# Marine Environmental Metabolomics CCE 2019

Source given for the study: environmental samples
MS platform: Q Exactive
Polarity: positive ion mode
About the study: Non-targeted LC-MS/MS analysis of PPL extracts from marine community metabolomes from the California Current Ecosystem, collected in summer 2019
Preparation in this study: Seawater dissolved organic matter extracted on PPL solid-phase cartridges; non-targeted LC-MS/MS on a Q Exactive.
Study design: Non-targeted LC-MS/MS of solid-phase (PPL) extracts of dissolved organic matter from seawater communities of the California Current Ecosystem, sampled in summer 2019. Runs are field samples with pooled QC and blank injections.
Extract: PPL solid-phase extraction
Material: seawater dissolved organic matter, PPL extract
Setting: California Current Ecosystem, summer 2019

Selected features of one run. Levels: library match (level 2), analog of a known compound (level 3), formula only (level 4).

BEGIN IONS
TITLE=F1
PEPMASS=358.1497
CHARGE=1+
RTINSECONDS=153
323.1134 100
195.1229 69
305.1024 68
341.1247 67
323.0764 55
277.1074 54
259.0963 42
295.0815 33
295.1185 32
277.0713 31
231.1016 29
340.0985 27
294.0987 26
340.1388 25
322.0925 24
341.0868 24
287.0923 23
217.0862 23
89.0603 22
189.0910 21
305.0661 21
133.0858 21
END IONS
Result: Ion formula C16H24NO8+; adduct and structure open.
Peak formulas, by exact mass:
- 89.0603 = C4H9O2+
- 189.0910 = C12H13O2+
- 195.1229 = C8H19O5+
- 217.0862 = C13H13O3+
- 231.1016 = C14H15O3+
- 259.0963 = C15H15O4+ (CH9NO4 lost)
- 277.0713 = C14H13O6+ (C2H11NO2 lost)
- 277.1074 = C15H17O5+ (CH7NO3 lost)
- 287.0923 = C16H15O5+ (H9NO3 lost)
- 294.0987 = C14H16NO6+ (C2H8O2 lost)
- 295.0815 = C14H15O7+ (C2H9NO lost)
- 295.1185 = C15H19O6+ (CH5NO2 lost)
- 305.1024 = C16H17O6+ (2 H2O + NH3 lost)
- 323.1134 = C16H19O7+ (H2O + NH3 lost)
- 341.1247 = C16H21O8+ (NH3 lost)

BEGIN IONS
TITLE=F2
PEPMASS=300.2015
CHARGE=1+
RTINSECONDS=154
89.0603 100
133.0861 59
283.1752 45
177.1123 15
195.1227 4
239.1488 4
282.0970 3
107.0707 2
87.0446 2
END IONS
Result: Best structure, with high confidence: Hexaethylene glycol, OCCOCCOCCOCCOCCOCCO (C12H26O7, [M+NH4]+).
Ranked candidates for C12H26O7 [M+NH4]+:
- Hexaethylene glycol, OCCOCCOCCOCCOCCOCCO: 95%
- other: 5%
Peak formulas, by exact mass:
- 89.0603 = C4H9O2+
- 283.1752 = C12H27O7+ (NH3 lost)

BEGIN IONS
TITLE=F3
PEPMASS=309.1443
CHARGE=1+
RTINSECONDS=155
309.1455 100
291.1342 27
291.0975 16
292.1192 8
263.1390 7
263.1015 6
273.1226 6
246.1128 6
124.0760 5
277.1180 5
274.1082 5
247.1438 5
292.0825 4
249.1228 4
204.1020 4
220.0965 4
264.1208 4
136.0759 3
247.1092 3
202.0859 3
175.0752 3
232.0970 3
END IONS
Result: Ion formula C15H21N2O5+; adduct and structure open.
Peak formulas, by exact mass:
- 124.0760 = C7H10NO+
- 136.0759 = C8H10NO+
- 175.0752 = C11H11O2+
- 202.0859 = C12H12NO2+
- 204.1020 = C12H14NO2+
- 220.0965 = C12H14NO3+ (C3H7NO2 lost)
- 232.0970 = C13H14NO3+ (C2H7NO2 lost)
- 246.1128 = C14H16NO3+ (CH5NO2 lost)
- 247.1092 = C13H15N2O3+ (C2H6O2 lost)
- 263.1390 = C14H19N2O3+ (CH2O2 lost)
- 274.1082 = C15H16NO4+ (H2O + NH3 lost)
- 291.1342 = C15H19N2O4+ (H2O lost)
- 292.1192 = C15H18NO5+ (NH3 lost)
- 309.1455 = C15H21N2O5+ (precursor)

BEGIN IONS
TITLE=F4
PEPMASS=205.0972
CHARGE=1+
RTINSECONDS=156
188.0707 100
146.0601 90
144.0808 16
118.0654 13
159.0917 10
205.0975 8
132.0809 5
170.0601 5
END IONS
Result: [M+H]+ of Tryptophan (C11H12N2O2); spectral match. NC(Cc1c[nH]c2ccccc12)C(=O)O The spectrum does not separate it from O=C(O)CNCc1c[nH]c2ccccc12.
Peak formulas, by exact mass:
- 118.0654 = C8H8N+ (C3H5NO2 lost)
- 132.0809 = C9H10N+ (C2H3NO2 lost)
- 144.0808 = C10H10N+ (CH3NO2 lost)
- 146.0601 = C9H8NO+ (C2H5NO lost)
- 159.0917 = C10H11N2+ (CH2O2 lost)
- 170.0601 = C11H8NO+ (H2O + NH3 lost)
- 188.0707 = C11H10NO2+ (NH3 lost)
- 205.0975 = C11H13N2O2+ (precursor)

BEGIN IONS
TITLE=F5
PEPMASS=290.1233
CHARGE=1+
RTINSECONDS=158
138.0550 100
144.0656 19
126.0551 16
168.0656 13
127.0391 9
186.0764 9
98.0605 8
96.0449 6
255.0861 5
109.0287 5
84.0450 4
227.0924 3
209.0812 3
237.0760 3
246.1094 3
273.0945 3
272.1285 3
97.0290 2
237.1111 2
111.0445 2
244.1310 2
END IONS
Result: Ion formula C12H20NO7+; adduct and structure open.
Peak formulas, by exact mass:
- 96.0449 = C5H6NO+
- 98.0605 = C5H8NO+
- 109.0287 = C6H5O2+
- 126.0551 = C6H8NO2+
- 127.0391 = C6H7O3+
- 138.0550 = C7H8NO2+
- 144.0656 = C6H10NO3+
- 168.0656 = C8H10NO3+
- 186.0764 = C8H12NO4+
- 255.0861 = C12H15O6+ (H2O + NH3 lost)

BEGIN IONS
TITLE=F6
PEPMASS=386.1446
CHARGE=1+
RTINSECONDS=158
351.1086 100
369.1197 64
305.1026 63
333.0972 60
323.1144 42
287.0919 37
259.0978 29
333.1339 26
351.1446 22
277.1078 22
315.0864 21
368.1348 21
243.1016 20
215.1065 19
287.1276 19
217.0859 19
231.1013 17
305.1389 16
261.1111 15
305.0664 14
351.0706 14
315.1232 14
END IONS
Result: Ion formula C17H24NO9+; adduct and structure open.
Peak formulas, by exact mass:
- 215.1065 = C14H15O2+
- 217.0859 = C13H13O3+
- 231.1013 = C14H15O3+
- 243.1016 = C15H15O3+
- 259.0978 = C15H15O4+
- 277.1078 = C15H17O5+
- 287.0919 = C16H15O5+ (CH9NO4 lost)
- 305.0664 = C15H13O7+ (C2H11NO2 lost)
- 305.1026 = C16H17O6+ (CH7NO3 lost)
- 315.0864 = C17H15O6+ (H9NO3 lost)
- 323.1144 = C16H19O7+ (CH5NO2 lost)
- 333.0972 = C17H17O7+ (2 H2O + NH3 lost)
- 351.1086 = C17H19O8+ (H2O + NH3 lost)
- 368.1348 = C17H22NO8+ (H2O lost)
- 369.1197 = C17H21O9+ (NH3 lost)

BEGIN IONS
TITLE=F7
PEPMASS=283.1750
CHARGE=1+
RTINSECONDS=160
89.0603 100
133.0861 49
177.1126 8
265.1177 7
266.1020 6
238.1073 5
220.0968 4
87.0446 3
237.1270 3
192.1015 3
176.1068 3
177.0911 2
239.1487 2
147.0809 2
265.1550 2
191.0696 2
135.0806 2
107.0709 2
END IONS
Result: Level 3: C12H26O7 | [M+H]+ | Hexaethylene glycol or isomer | C(COCCOCCO)OCCOCCOCCO.
Peak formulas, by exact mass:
- 87.0446 = C4H7O2+
- 89.0603 = C4H9O2+
- 177.1126 = C8H17O4+
- 239.1487 = C10H23O6+ (C2H4O lost)

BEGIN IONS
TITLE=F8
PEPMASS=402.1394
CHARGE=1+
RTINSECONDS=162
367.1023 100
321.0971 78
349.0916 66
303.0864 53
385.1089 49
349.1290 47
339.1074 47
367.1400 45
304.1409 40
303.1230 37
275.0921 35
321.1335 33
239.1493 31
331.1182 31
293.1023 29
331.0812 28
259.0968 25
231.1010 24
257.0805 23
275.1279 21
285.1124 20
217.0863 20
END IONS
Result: Ion formula C17H24NO10+; adduct and structure open.
Peak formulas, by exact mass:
- 217.0863 = C13H13O3+
- 259.0968 = C15H15O4+
- 275.0921 = C15H15O5+
- 275.1279 = C16H19O4+
- 293.1023 = C15H17O6+
- 303.0864 = C16H15O6+ (CH9NO4 lost)
- 304.1409 = C13H22NO7+ (C4H2O3 lost)
- 321.0971 = C16H17O7+ (CH7NO3 lost)
- 331.0812 = C17H15O7+ (H9NO3 lost)
- 339.1074 = C16H19O8+ (CH5NO2 lost)
- 367.1023 = C17H19O9+ (H2O + NH3 lost)

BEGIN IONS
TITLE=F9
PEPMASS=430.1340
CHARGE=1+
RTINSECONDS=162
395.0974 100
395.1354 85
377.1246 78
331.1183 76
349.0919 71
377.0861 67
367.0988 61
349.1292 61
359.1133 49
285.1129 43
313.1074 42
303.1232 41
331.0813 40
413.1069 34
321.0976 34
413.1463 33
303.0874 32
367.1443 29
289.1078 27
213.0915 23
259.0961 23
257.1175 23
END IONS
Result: Likely formula C18H20O11 ([M+NH4]+, ion C18H24NO11+).
Peak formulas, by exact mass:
- 213.0915 = C14H13O2+
- 257.1175 = C16H17O3+
- 285.1129 = C17H17O4+
- 289.1078 = C16H17O5+
- 303.0874 = C16H15O6+
- 303.1232 = C17H19O5+
- 321.0976 = C16H17O7+
- 331.0813 = C17H15O7+ (CH9NO4 lost)
- 349.0919 = C17H17O8+ (CH7NO3 lost)
- 395.0974 = C18H19O10+ (H2O + NH3 lost)

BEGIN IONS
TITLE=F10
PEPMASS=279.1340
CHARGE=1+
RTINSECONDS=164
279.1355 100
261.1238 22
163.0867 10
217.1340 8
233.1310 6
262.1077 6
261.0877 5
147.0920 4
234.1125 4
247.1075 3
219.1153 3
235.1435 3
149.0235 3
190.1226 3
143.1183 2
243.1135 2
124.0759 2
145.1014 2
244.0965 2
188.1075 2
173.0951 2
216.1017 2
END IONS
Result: Ion formula C14H19N2O4+; adduct and structure open.
Peak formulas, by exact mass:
- 124.0759 = C7H10NO+
- 143.1183 = C7H15N2O+
- 147.0920 = C9H11N2+
- 149.0235 = C8H5O3+
- 163.0867 = C9H11N2O+
- 188.1075 = C12H14NO+ (C2H5NO3 lost)
- 190.1226 = C12H16NO+ (C2H3NO3 lost)
- 216.1017 = C13H14NO2+ (CH5NO2 lost)
- 217.1340 = C13H17N2O+ (CH2O3 lost)
- 234.1125 = C13H16NO3+ (CH3NO lost)
- 243.1135 = C14H15N2O2+ (2 H2O lost)
- 244.0965 = C14H14NO3+ (H2O + NH3 lost)
- 247.1075 = C13H15N2O3+ (CH4O lost)
- 261.1238 = C14H17N2O3+ (H2O lost)
- 262.1077 = C14H16NO4+ (NH3 lost)
- 279.1355 = C14H19N2O4+ (precursor)

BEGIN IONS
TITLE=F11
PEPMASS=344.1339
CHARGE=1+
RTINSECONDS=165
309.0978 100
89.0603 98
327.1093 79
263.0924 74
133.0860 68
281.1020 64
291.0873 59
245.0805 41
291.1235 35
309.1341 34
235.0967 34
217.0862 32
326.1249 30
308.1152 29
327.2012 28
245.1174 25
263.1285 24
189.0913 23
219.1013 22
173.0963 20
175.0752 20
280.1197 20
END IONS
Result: Ion formula C15H22NO8+; adduct and structure open.
Peak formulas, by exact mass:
- 89.0603 = C4H9O2+
- 173.0963 = C12H13O+
- 175.0752 = C11H11O2+
- 189.0913 = C12H13O2+
- 217.0862 = C13H13O3+
- 219.1013 = C13H15O3+
- 235.0967 = C13H15O4+
- 245.0805 = C14H13O4+ (CH9NO4 lost)
- 263.0924 = C14H15O5+ (CH7NO3 lost)
- 280.1197 = C14H18NO5+ (CH2O2 + H2O lost)
- 281.1020 = C14H17O6+ (CH5NO2 lost)
- 291.0873 = C15H15O6+ (2 H2O + NH3 lost)
- 309.0978 = C15H17O7+ (H2O + NH3 lost)
- 326.1249 = C15H20NO7+ (H2O lost)
- 327.1093 = C15H19O8+ (NH3 lost)

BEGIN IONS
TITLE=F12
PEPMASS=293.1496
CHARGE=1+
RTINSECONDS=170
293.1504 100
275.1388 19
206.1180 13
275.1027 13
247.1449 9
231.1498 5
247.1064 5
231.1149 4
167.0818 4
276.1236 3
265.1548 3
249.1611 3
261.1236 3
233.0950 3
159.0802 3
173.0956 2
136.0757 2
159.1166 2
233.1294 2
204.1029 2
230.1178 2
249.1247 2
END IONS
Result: Ion formula C15H21N2O4+; adduct and structure open.
Peak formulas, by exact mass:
- 136.0757 = C8H10NO+
- 159.0802 = C11H11O+
- 159.1166 = C12H15+
- 167.0818 = C8H11N2O2+
- 173.0956 = C12H13O+
- 204.1029 = C12H14NO2+ (C3H7NO2 lost)
- 206.1180 = C12H16NO2+ (C3H5NO2 lost)
- 230.1178 = C14H16NO2+ (CH5NO2 lost)
- 231.1498 = C14H19N2O+ (CH2O3 lost)
- 233.1294 = C13H17N2O2+ (C2H4O2 lost)
- 247.1449 = C14H19N2O2+ (CH2O2 lost)
- 249.1247 = C13H17N2O3+ (C2H4O lost)
- 249.1611 = C14H21N2O2+ (CO2 lost)
- 261.1236 = C14H17N2O3+ (CH4O lost)
- 265.1548 = C14H21N2O3+ (CO lost)
- 275.1388 = C15H19N2O3+ (H2O lost)
- 276.1236 = C15H18NO4+ (NH3 lost)
- 293.1504 = C15H21N2O4+ (precursor)

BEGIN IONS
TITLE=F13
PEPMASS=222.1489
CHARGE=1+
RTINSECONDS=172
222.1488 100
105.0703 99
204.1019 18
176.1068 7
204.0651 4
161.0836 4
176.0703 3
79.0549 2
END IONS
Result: Ion formula C13H20NO2+; adduct and structure open.
Peak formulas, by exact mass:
- 105.0703 = C8H9+
- 176.1068 = C11H14NO+ (C2H6O lost)
- 222.1488 = C13H20NO2+ (precursor)

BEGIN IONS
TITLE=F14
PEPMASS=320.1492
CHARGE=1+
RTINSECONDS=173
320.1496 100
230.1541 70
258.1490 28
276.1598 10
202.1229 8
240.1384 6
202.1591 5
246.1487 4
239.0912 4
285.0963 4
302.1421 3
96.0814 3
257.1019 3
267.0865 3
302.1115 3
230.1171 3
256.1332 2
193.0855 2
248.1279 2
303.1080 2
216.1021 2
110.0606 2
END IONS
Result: Likely formula C17H21NO5 ([M+H]+, ion C17H22NO5+).
Peak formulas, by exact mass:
- 96.0814 = C6H10N+
- 202.1229 = C13H16NO+
- 202.1591 = C14H20N+
- 230.1541 = C15H20NO+ (C2H2O4 lost)
- 239.0912 = C12H15O5+ (C5H7N lost)
- 240.1384 = C16H18NO+ (CH4O4 lost)
- 246.1487 = C15H20NO2+ (C2H2O3 lost)
- 258.1490 = C16H20NO2+ (CH2O3 lost)
- 276.1598 = C16H22NO3+ (CO2 lost)
- 320.1496 = C17H22NO5+ (precursor)

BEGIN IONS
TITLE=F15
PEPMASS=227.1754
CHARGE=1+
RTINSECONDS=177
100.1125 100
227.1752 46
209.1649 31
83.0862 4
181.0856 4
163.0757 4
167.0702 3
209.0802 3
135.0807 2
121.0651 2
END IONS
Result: Ion formula C12H23N2O2+; adduct and structure open.
Peak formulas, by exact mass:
- 83.0862 = C6H11+
- 100.1125 = C6H14N+
- 209.1649 = C12H21N2O+ (H2O lost)
- 227.1752 = C12H23N2O2+ (precursor)

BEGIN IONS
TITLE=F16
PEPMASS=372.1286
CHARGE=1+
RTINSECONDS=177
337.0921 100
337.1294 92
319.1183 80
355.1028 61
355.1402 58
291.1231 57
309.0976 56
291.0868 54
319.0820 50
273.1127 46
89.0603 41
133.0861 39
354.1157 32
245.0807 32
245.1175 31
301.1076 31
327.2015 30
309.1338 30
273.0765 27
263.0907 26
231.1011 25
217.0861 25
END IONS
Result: Ion formula C16H22NO9+; adduct and structure open.
Peak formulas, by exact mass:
- 89.0603 = C4H9O2+
- 217.0861 = C13H13O3+
- 245.0807 = C14H13O4+
- 245.1175 = C15H17O3+
- 273.0765 = C15H13O5+ (CH9NO4 lost)
- 291.0868 = C15H15O6+ (CH7NO3 lost)
- 309.0976 = C15H17O7+ (CH5NO2 lost)
- 319.0820 = C16H15O7+ (2 H2O + NH3 lost)
- 337.0921 = C16H17O8+ (H2O + NH3 lost)
- 355.1028 = C16H19O9+ (NH3 lost)

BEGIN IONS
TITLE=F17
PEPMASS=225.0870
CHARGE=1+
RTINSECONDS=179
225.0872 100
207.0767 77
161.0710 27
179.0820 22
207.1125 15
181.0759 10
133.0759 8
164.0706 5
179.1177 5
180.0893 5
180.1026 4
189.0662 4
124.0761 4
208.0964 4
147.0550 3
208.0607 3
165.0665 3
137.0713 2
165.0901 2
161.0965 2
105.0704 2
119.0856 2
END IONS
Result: Likely formula C10H12N2O4 ([M+H]+, ion C10H13N2O4+).
Peak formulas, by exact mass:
- 124.0761 = C7H10NO+
- 133.0759 = C8H9N2+ (C2H4O4 lost)
- 161.0710 = C9H9N2O+ (CH2O2 + H2O lost)
- 164.0706 = C9H10NO2+ (CH3NO2 lost)
- 179.0820 = C9H11N2O2+ (CH2O2 lost)
- 189.0662 = C10H9N2O2+ (2 H2O lost)
- 207.0767 = C10H11N2O3+ (H2O lost)
- 225.0872 = C10H13N2O4+ (precursor)

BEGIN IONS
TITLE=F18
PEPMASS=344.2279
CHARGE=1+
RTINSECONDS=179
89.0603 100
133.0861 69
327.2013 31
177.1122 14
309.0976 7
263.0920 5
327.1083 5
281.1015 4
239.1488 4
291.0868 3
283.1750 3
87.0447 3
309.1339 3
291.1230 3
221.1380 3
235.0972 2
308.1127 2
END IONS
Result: heptaethylene glycol, OCCOCCOCCOCCOCCOCCOCCO or a close isomer (C14H30O8, [M+NH4]+).
Ranked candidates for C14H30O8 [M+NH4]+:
- heptaethylene glycol, OCCOCCOCCOCCOCCOCCOCCO: 15%
- other: 85%
Peak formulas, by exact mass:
- 89.0603 = C4H9O2+
- 177.1122 = C8H17O4+
- 327.2013 = C14H31O8+ (NH3 lost)

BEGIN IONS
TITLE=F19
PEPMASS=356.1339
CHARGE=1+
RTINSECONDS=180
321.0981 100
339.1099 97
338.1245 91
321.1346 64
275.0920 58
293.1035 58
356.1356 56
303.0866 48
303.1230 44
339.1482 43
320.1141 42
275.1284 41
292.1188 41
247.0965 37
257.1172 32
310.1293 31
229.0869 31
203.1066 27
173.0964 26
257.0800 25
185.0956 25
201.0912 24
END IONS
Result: Ion formula C16H22NO8+; adduct and structure open.
Peak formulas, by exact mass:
- 173.0964 = C12H13O+
- 185.0956 = C13H13O+
- 201.0912 = C13H13O2+
- 203.1066 = C13H15O2+
- 229.0869 = C14H13O3+
- 247.0965 = C14H15O4+
- 275.0920 = C15H15O5+ (CH7NO3 lost)
- 292.1188 = C15H18NO5+ (CH2O2 + H2O lost)
- 293.1035 = C15H17O6+ (CH5NO2 lost)
- 303.0866 = C16H15O6+ (2 H2O + NH3 lost)
- 310.1293 = C15H20NO6+ (CH2O2 lost)
- 320.1141 = C16H18NO6+ (2 H2O lost)
- 321.0981 = C16H17O7+ (H2O + NH3 lost)
- 338.1245 = C16H20NO7+ (H2O lost)
- 356.1356 = C16H22NO8+ (precursor)

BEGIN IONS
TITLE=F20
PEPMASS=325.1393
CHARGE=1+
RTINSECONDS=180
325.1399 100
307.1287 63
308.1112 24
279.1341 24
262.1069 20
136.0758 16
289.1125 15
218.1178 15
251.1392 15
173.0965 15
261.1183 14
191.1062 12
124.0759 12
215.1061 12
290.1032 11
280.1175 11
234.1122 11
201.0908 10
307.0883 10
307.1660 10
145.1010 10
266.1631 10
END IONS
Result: Ion formula C15H21N2O6+; adduct and structure open.
Peak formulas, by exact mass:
- 124.0759 = C7H10NO+
- 136.0758 = C8H10NO+
- 173.0965 = C12H13O+
- 191.1062 = C12H15O2+
- 201.0908 = C13H13O2+
- 218.1178 = C13H16NO2+
- 234.1122 = C13H16NO3+ (C2H5NO3 lost)
- 251.1392 = C13H19N2O3+ (C2H2O3 lost)
- 279.1341 = C14H19N2O4+ (CH2O2 lost)
- 290.1032 = C15H16NO5+ (H2O + NH3 lost)
- 307.1287 = C15H19N2O5+ (H2O lost)
- 325.1399 = C15H21N2O6+ (precursor)

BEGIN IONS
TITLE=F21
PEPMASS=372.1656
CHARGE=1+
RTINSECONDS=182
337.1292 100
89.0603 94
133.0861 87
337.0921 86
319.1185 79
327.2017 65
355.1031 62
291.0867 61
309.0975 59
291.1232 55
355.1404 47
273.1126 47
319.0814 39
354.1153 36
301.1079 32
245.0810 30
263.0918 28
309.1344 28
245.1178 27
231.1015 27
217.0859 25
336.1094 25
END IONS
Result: Ion formula C17H26NO8+; adduct and structure open.
Peak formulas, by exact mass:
- 89.0603 = C4H9O2+
- 231.1015 = C14H15O3+
- 245.0810 = C14H13O4+
- 245.1178 = C15H17O3+
- 263.0918 = C14H15O5+
- 273.1126 = C16H17O4+ (CH9NO4 lost)
- 291.0867 = C15H15O6+ (C2H11NO2 lost)
- 291.1232 = C16H19O5+ (CH7NO3 lost)
- 301.1079 = C17H17O5+ (H9NO3 lost)
- 309.0975 = C15H17O7+ (C2H9NO lost)
- 309.1344 = C16H21O6+ (CH5NO2 lost)
- 319.1185 = C17H19O6+ (2 H2O + NH3 lost)
- 337.1292 = C17H21O7+ (H2O + NH3 lost)
- 355.1404 = C17H23O8+ (NH3 lost)

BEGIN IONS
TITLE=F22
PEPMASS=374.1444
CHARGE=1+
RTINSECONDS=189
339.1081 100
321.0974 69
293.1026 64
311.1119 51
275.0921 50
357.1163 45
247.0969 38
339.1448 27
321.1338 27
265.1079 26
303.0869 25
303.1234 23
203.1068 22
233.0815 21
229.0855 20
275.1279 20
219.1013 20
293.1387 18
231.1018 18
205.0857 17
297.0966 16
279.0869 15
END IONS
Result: Likely formula C16H20O9 ([M+NH4]+, ion C16H24NO9+).
Peak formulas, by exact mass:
- 203.1068 = C13H15O2+
- 205.0857 = C12H13O3+
- 219.1013 = C13H15O3+
- 231.1018 = C14H15O3+
- 233.0815 = C13H13O4+
- 247.0969 = C14H15O4+
- 265.1079 = C14H17O5+
- 275.0921 = C15H15O5+ (CH9NO4 lost)
- 279.0869 = C14H15O6+ (C2H9NO3 lost)
- 293.1026 = C15H17O6+ (CH7NO3 lost)
- 303.0869 = C16H15O6+ (H9NO3 lost)
- 321.0974 = C16H17O7+ (2 H2O + NH3 lost)
- 339.1081 = C16H19O8+ (H2O + NH3 lost)

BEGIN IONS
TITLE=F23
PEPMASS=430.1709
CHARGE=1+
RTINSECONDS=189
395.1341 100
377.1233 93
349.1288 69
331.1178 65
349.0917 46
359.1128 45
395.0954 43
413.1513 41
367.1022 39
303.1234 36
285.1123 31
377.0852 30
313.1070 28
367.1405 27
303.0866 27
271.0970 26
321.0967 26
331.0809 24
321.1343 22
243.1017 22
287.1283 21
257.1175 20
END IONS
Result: Likely formula C19H24O10 ([M+NH4]+, ion C19H28NO10+).
Peak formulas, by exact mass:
- 257.1175 = C16H17O3+
- 271.0970 = C16H15O4+
- 285.1123 = C17H17O4+
- 287.1283 = C17H19O4+
- 303.0866 = C16H15O6+
- 303.1234 = C17H19O5+
- 313.1070 = C18H17O5+
- 321.1343 = C17H21O6+
- 331.1178 = C18H19O6+ (CH9NO4 lost)
- 349.0917 = C17H17O8+ (C2H11NO2 lost)
- 349.1288 = C18H21O7+ (CH7NO3 lost)
- 359.1128 = C19H19O7+ (H9NO3 lost)
- 367.1022 = C17H19O9+ (C2H9NO lost)
- 367.1405 = C18H23O8+ (CH5NO2 lost)
- 377.1233 = C19H21O8+ (2 H2O + NH3 lost)
- 395.1341 = C19H23O9+ (H2O + NH3 lost)

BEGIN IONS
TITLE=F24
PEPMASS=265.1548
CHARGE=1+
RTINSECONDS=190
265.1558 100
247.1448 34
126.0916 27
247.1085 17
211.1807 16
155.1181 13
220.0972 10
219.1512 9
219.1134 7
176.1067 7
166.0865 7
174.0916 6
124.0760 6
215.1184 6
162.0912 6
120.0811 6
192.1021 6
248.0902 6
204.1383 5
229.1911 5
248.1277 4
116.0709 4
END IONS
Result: Ion formula C14H21N2O3+; adduct and structure open.
Peak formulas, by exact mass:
- 116.0709 = C5H10NO2+
- 120.0811 = C8H10N+
- 124.0760 = C7H10NO+
- 126.0916 = C7H12NO+
- 155.1181 = C8H15N2O+
- 162.0912 = C10H12NO+
- 166.0865 = C9H12NO2+ (C5H9NO lost)
- 174.0916 = C11H12NO+ (C3H9NO2 lost)
- 176.1067 = C11H14NO+ (C3H7NO2 lost)
- 192.1021 = C11H14NO2+ (C3H7NO lost)
- 204.1383 = C13H18NO+ (CH3NO2 lost)
- 215.1184 = C13H15N2O+ (CH6O2 lost)
- 219.1134 = C12H15N2O2+ (C2H6O lost)
- 220.0972 = C12H14NO3+ (C2H7N lost)
- 247.1448 = C14H19N2O2+ (H2O lost)
- 265.1558 = C14H21N2O3+ (precursor)

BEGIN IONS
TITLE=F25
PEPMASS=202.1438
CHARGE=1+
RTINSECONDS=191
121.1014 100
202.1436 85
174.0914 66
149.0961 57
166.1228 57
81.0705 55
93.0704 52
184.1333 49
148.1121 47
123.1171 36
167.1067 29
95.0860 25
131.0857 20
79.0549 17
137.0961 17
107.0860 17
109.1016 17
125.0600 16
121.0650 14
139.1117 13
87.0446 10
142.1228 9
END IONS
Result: Likely formula C10H19NO3 ([M+H]+, ion C10H20NO3+).
Peak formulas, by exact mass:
- 79.0549 = C6H7+
- 81.0705 = C6H9+
- 87.0446 = C4H7O2+
- 93.0704 = C7H9+
- 95.0860 = C7H11+
- 107.0860 = C8H11+ (C2H9NO3 lost)
- 109.1016 = C8H13+ (C2H7NO3 lost)
- 121.0650 = C8H9O+ (C2H11NO2 lost)
- 123.1171 = C9H15+ (CH5NO3 lost)
- 125.0600 = C7H9O2+ (C3H11NO lost)
- 131.0857 = C10H11+ (H9NO3 lost)
- 137.0961 = C9H13O+ (CH7NO2 lost)
- 139.1117 = C9H15O+ (CH5NO2 lost)
- 142.1228 = C8H16NO+ (C2H4O2 lost)
- 148.1121 = C10H14N+ (3 H2O lost)
- 149.0961 = C10H13O+ (2 H2O + NH3 lost)
- 166.1228 = C10H16NO+ (2 H2O lost)
- 167.1067 = C10H15O2+ (H2O + NH3 lost)
- 184.1333 = C10H18NO2+ (H2O lost)
- 202.1436 = C10H20NO3+ (precursor)
